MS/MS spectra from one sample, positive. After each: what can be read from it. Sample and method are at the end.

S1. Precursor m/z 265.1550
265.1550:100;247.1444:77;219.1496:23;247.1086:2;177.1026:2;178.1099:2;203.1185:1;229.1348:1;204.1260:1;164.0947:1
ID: Main product ions: 247.1444 C14H19N2O2+, 219.1496 C13H19N2O+. Composition C14H21N2O3+; not identified further. (p = 1.00). Elutes at 190 s.

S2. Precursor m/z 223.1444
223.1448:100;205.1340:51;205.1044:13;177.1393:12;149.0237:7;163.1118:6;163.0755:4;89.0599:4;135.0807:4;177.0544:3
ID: Composition C12H19N2O2+; not identified further. (p = 1.00). Elutes at 191 s.

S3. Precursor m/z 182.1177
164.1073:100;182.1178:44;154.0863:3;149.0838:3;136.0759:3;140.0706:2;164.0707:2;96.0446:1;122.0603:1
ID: Likely formula C10H15NO2 ([M+H]+, ion C10H16NO2+). (p = 0.98). Elutes at 192 s.

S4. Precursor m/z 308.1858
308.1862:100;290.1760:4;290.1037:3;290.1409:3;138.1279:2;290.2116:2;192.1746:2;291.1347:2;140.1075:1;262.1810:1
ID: Composition C17H26NO4+; not identified further. (p = 0.94). Elutes at 192 s.

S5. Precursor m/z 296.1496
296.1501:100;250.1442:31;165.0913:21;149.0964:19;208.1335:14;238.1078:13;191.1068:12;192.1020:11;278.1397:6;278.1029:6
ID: Fragment formulas: 250.1442 C14H20NO3+, 165.0913 C10H13O2+, 149.0964 C10H13O+. Likely formula C15H21NO5 ([M+H]+, ion C15H22NO5+). (p = 0.90). Elutes at 194 s.

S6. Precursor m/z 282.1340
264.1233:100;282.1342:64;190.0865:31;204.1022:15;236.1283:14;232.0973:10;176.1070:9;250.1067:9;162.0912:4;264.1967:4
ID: Peaks explained: 264.1233 C14H18NO4+, 190.0865 C11H12NO2+. Likely formula C14H19NO5 ([M+H]+, ion C14H20NO5+). (p = 0.95). Elutes at 196 s.

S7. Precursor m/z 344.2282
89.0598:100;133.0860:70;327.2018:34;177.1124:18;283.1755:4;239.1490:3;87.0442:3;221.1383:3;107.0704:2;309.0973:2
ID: Main product ions: 327.2018 C14H31O8+, 177.1124 C8H17O4+, 133.0860 C6H13O3+, 89.0598 C4H9O2+. [M+NH4]+ of C14H30O8: heptaethylene glycol, OCCOCCOCCOCCOCCOCCOCCO. Class: Organooxygen compounds. (p = 0.96). Elutes at 200 s.
Chance of each structure for C14H30O8 [M+NH4]+: heptaethylene glycol, OCCOCCOCCOCCOCCOCCOCCO (96%) | other (4%)

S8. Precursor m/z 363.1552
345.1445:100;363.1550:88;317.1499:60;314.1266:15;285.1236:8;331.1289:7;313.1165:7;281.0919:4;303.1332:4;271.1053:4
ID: Likely formula C18H22N2O6 ([M+H]+, ion C18H23N2O6+). (p = 0.92). Elutes at 200 s.

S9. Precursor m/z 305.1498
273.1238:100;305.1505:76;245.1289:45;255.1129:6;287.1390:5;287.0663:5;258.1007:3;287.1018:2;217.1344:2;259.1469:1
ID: Composition C16H21N2O4+; not identified further. (p = 1.00). Elutes at 201 s.

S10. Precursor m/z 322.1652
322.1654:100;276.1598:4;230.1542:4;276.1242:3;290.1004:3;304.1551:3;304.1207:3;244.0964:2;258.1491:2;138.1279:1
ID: Likely formula C17H23NO5 ([M+H]+, ion C17H24NO5+). (p = 0.79). Elutes at 201 s.

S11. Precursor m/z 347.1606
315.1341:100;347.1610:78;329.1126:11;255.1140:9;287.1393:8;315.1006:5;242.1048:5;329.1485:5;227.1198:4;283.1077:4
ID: Likely formula C18H22N2O5 ([M+H]+, ion C18H23N2O5+). (p = 0.92). Elutes at 202 s.

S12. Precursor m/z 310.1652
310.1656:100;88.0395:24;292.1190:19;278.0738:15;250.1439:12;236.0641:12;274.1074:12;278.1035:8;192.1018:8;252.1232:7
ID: Peaks explained: 252.1232 C13H18NO4+, 250.1439 C14H20NO3+, 192.1018 C11H14NO2+, 88.0395 C3H6NO2+. Composition C16H24NO5+; not identified further. (p = 1.00). Elutes at 203 s.

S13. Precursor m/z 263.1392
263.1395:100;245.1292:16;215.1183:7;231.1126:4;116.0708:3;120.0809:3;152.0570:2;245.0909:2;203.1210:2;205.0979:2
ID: Composition C14H19N2O3+; not identified further. (p = 1.00). Elutes at 203 s.

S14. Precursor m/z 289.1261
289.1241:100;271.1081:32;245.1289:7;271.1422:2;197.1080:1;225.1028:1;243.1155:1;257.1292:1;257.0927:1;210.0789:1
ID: Unknown. Elutes at 204 s.

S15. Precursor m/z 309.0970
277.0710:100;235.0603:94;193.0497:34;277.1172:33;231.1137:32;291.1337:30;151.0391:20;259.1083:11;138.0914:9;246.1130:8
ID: Likely formula C15H16O7 ([M+H]+, ion C15H17O7+). (p = 0.95). Elutes at 204 s.

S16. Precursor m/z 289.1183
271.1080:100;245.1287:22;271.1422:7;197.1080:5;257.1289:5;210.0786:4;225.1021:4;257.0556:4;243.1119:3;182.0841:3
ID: No confident match or formula. Elutes at 204 s.

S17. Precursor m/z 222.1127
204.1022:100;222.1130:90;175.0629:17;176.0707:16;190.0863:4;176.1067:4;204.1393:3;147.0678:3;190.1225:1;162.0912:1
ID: Peaks explained: 204.1022 C12H14NO2+, 190.0863 C11H12NO2+, 176.0707 C10H10NO2+. Composition C12H16NO3+; not identified further. (p = 1.00). Elutes at 205 s.

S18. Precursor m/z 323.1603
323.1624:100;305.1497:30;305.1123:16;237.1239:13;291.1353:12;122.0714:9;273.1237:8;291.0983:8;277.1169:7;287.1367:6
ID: Peaks explained: 305.1497 C16H21N2O4+, 291.1353 C15H19N2O4+, 273.1237 C15H17N2O3+, 237.1239 C12H17N2O3+. Composition C16H23N2O5+; not identified further. (p = 0.97). Elutes at 206 s.

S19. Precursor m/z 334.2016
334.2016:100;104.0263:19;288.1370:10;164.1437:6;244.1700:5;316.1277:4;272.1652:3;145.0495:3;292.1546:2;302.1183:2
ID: Assigned ions: 272.1652 C17H22NO2+, 244.1700 C16H22NO+, 164.1437 C11H18N+, 145.0495 C6H9O4+. Ion formula probably C19H28NO4+. (p = 0.52). Elutes at 206 s.

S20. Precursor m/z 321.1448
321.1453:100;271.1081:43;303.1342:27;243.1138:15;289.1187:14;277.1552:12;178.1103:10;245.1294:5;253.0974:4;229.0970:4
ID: Composition C16H21N2O5+; not identified further. (p = 1.00). Elutes at 208 s.

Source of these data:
Source given for the study: environmental samples
Acquired on: Q Exactive
Preparation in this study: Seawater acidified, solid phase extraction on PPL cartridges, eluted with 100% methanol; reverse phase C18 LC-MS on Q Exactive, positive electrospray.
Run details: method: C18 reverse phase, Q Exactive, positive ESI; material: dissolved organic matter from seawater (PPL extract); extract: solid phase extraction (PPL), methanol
Study: Lab ETNP 2017 and 2018
Keywords: DOM, marine metabolomes
